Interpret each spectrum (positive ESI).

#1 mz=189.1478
45.0334 (28)
57.0333 (25)
57.0697 (31)
59.0490 (36)
73.0282 (999) [C3H5O2+]
73.0646 (135) [C4H9O+]
83.0853 (27)
87.0438 (29)
95.0852 (25)
105.0694 (21)
119.0852 (36)
132.0441 (29)
133.1008 (32)
144.0651 (789)
147.1164 (40)
167.0549 (35)
171.1164 (22)
175.1477 (124)
ID: Ion C10H21O3+, likely [M+H]+ of C10H20O3; structure open. (p = 0.97). tR 1.2 min.

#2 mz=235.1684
57.0697 (207) [C4H9+]
59.0490 (42) [C3H7O+]
95.0852 (40) [C7H11+]
101.0593 (153) [C5H9O2+]
109.1008 (40) [C8H13+]
133.1009 (40)
145.1007 (37) [C11H13+ (C4H10O2 lost)]
147.1164 (64) [C11H15+ (C4H8O2 lost)]
159.0647 (54)
159.1163 (40) [C12H15+ (C3H8O2 lost)]
175.1477 (45) [C13H19+ (C2H4O2 lost)]
177.1269 (39) [C12H17O+ (C3H6O lost)]
179.1061 (89) [C11H15O2+ (C4H8 lost)]
179.1425 (497) [C12H19O+ (C3H4O lost)]
180.1457 (46)
189.1632 (61) [C14H21+ (CH2O2 lost)]
217.1582 (106) [C15H21O+ (H2O lost)]
235.1687 (999) [precursor]
ID: The ion is C15H23O2+. (p = 1.00). tR 1.2 min.

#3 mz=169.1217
43.0177 (325) [C2H3O+]
57.0334 (131) [C3H5O+]
57.0697 (92) [C4H9+]
69.0697 (114) [C5H9+]
71.0489 (185) [C4H7O+ (C6H10O lost)]
81.0696 (264) [C6H9+ (C4H8O2 lost)]
85.0645 (91) [C5H9O+ (C5H8O lost)]
93.0696 (163) [C7H9+ (C3H8O2 lost)]
95.0852 (246) [C7H11+ (C3H6O2 lost)]
107.0852 (713) [C8H11+ (C2H6O2 lost)]
109.0644 (253) [C7H9O+ (C3H8O lost)]
109.1008 (327) [C8H13+ (C2H4O2 lost)]
123.0801 (178) [C8H11O+ (C2H6O lost)]
123.1164 (999) [C9H15+ (CH2O2 lost)]
133.1008 (117)
151.0750 (121)
151.1113 (449) [C10H15O+ (H2O lost)]
169.1218 (520) [precursor]
ID: Ion C10H17O2+, likely [M+H]+ of C10H16O2; structure open. (p = 0.93). tR 1.2 min.

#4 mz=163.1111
43.0177 (432) [C2H3O+]
45.0334 (998) [C2H5O+]
55.0541 (151) [C4H7+]
57.0697 (314) [C4H9+]
59.0490 (82) [C3H7O+]
73.0646 (75) [C4H9O+ (C7H6 lost)]
89.0594 (364)
101.0958 (104)
105.0695 (999) [C8H9+ (C3H6O lost)]
107.0699 (100)
107.0852 (83) [C8H11+ (C3H4O lost)]
109.1008 (80) [C8H13+ (C3H2O lost)]
119.0851 (70) [C9H11+ (C2H4O lost)]
121.0644 (236) [C8H9O+ (C3H6 lost)]
122.0960 (818)
137.0957 (84) [C9H13O+ (C2H2 lost)]
147.0800 (63) [C10H11O+ (CH4 lost)]
163.1113 (310) [precursor]
ID: The ion is C11H15O+. (p = 0.99). tR 1.2 min.

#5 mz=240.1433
57.0697 (347) [C4H9+]
59.0490 (94) [C3H7O+]
69.0697 (127) [C5H9+]
71.0489 (122) [C4H7O+]
73.0282 (819) [C3H5O2+]
81.0695 (103) [C6H9+]
83.0853 (110) [C6H11+]
89.0594 (999) [C4H9O2+]
95.0852 (133) [C7H11+]
99.0437 (115) [C5H7O2+]
109.1008 (157) [C8H13+]
111.0801 (115) [C7H11O+]
121.1009 (93)
123.1163 (94)
133.0855 (496)
181.1219 (115)
195.1222 (545) [C8H19O5+ (CH3NO lost)]
221.1530 (109)
ID: The ion is C9H22NO6+. (p = 1.00). tR 1.2 min.

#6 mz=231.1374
57.0333 (540) [C3H5O+]
57.0697 (456) [C4H9+]
60.0442 (362)
69.0697 (430) [C5H9+]
71.0853 (287) [C5H11+]
81.0697 (215) [C6H9+]
83.0852 (222) [C6H11+]
86.0598 (375)
90.0547 (220)
93.0697 (222) [C7H9+]
95.0852 (246) [C7H11+]
97.0645 (563) [C6H9O+]
115.0750 (999) [C6H11O2+]
153.0906 (304) [C9H13O2+ (C6H6 lost)]
184.1691 (331)
195.1372 (229)
213.1269 (359) [C15H17O+ (H2O lost)]
231.1372 (803) [precursor]
ID: The ion is C15H19O2+. (p = 1.00). tR 1.2 min.

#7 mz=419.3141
57.0697 (428) [C4H9+]
59.0490 (26)
71.0853 (853) [C5H11+]
72.0886 (24)
85.1009 (444) [C6H13+]
127.1475 (26)
149.0229 (999) [C8H5O3+]
150.0261 (50)
167.0332 (47) [C8H7O4+]
ID: Precursor ion composition C26H43O4+; no structure assigned. tR 1.2 min.

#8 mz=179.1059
43.0177 (187) [C2H3O+]
45.0334 (228) [C2H5O+]
57.0697 (150) [C4H9+]
59.0490 (535) [C3H7O+]
73.0282 (999) [C3H5O2+]
81.0697 (156) [C6H9+ (C5H6O2 lost)]
89.0595 (197)
95.0852 (169) [C7H11+ (C4H4O2 lost)]
105.0695 (188) [C8H9+ (C3H6O2 lost)]
119.0852 (412) [C9H11+ (C2H4O2 lost)]
121.0644 (182) [C8H9O+ (C3H6O lost)]
121.1009 (152) [C9H13+ (C2H2O2 lost)]
123.0800 (142) [C8H11O+ (C3H4O lost)]
133.1008 (261)
136.0753 (146)
161.0957 (471) [C11H13O+ (H2O lost)]
161.1320 (328)
179.1063 (931) [precursor]
ID: The ion is C11H15O2+. (p = 1.00). tR 1.3 min.

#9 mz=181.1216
43.0178 (162) [C2H3O+]
45.0334 (118) [C2H5O+]
57.0697 (167) [C4H9+]
71.0490 (112) [C4H7O+]
81.0696 (124) [C6H9+]
93.0696 (187) [C7H9+ (C4H8O2 lost)]
95.0488 (218) [C6H7O+ (C5H10O lost)]
95.0852 (143) [C7H11+ (C4H6O2 lost)]
107.0852 (212) [C8H11+ (C3H6O2 lost)]
121.1008 (491) [C9H13+ (C2H4O2 lost)]
123.0801 (209) [C8H11O+ (C3H6O lost)]
135.0801 (147) [C9H11O+ (C2H6O lost)]
135.1164 (257) [C10H15+ (CH2O2 lost)]
145.1008 (132) [C11H13+ (2 H2O lost)]
163.0750 (147)
163.1113 (259) [C11H15O+ (H2O lost)]
163.1476 (176)
181.1220 (999) [precursor]
ID: The ion is C11H17O2+. (p = 1.00). tR 1.3 min.

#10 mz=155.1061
43.0177 (318) [C2H3O+]
55.0541 (336) [C4H7+]
57.0333 (139) [C3H5O+ (C6H10O lost)]
57.0697 (320) [C4H9+ (C5H6O2 lost)]
59.0490 (152) [C3H7O+ (C6H8O lost)]
69.0697 (999) [C5H9+ (C4H6O2 lost)]
71.0489 (156) [C4H7O+ (C5H8O lost)]
81.0696 (203) [C6H9+ (C3H6O2 lost)]
83.0852 (355) [C6H11+ (C3H4O2 lost)]
93.0695 (178) [C7H9+ (C2H6O2 lost)]
95.0852 (214) [C7H11+ (C2H4O2 lost)]
97.0644 (427) [C6H9O+ (C3H6O lost)]
97.1008 (777) [C7H13+ (C2H2O2 lost)]
111.0800 (238) [C7H11O+ (C2H4O lost)]
111.1164 (646) [C8H15+ (CO2 lost)]
121.1008 (267)
139.0749 (249) [C8H11O2+ (CH4 lost)]
139.1113 (579)
ID: The ion is C9H15O2+. (p = 1.00). tR 1.3 min.

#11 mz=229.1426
57.0333 (659) [C3H5O+]
57.0697 (585) [C4H9+]
59.0489 (268) [C3H7O+]
60.0442 (499)
69.0697 (557) [C5H9+]
71.0853 (306) [C5H11+]
83.0853 (294) [C6H11+]
86.0597 (460)
90.0546 (228)
93.0696 (262) [C7H9+]
95.0853 (288) [C7H11+]
97.0645 (426) [C6H9O+]
115.0750 (999) [C6H11O2+]
153.0906 (240) [C9H13O2+ (C3H8O2 lost)]
170.1535 (243)
184.1691 (270)
187.0961 (213) [C9H15O4+ (C3H6 lost)]
213.1268 (263)
ID: The ion is C12H21O4+. (p = 0.97). tR 1.3 min.

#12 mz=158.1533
43.0177 (329) [C2H3O+]
55.0541 (103) [C4H7+]
57.0333 (89) [C3H5O+]
57.0697 (155) [C4H9+]
69.0697 (230) [C5H9+ (C4H11NO lost)]
71.0490 (65) [C4H7O+ (C5H13N lost)]
73.0282 (82)
83.0853 (92) [C6H11+ (C3H9NO lost)]
87.0438 (76)
95.0852 (109) [C7H11+ (C2H9NO lost)]
97.0645 (99)
97.1008 (166) [C7H13+ (C2H7NO lost)]
99.0801 (71) [C6H11O+ (C3H9N lost)]
102.0910 (136) [C5H12NO+ (C4H8 lost)]
111.1164 (136) [C8H15+ (CH5NO lost)]
139.1113 (107)
141.0906 (207)
158.1535 (999) [precursor]
ID: Ion C9H20NO+, likely [M+H]+ of C9H19NO; structure open. (p = 0.98). tR 1.3 min.

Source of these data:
Sample origin: Archangium primigenium
Acquired on: Orbitrap Fusion
Sample: method: Orbitrap Fusion
Data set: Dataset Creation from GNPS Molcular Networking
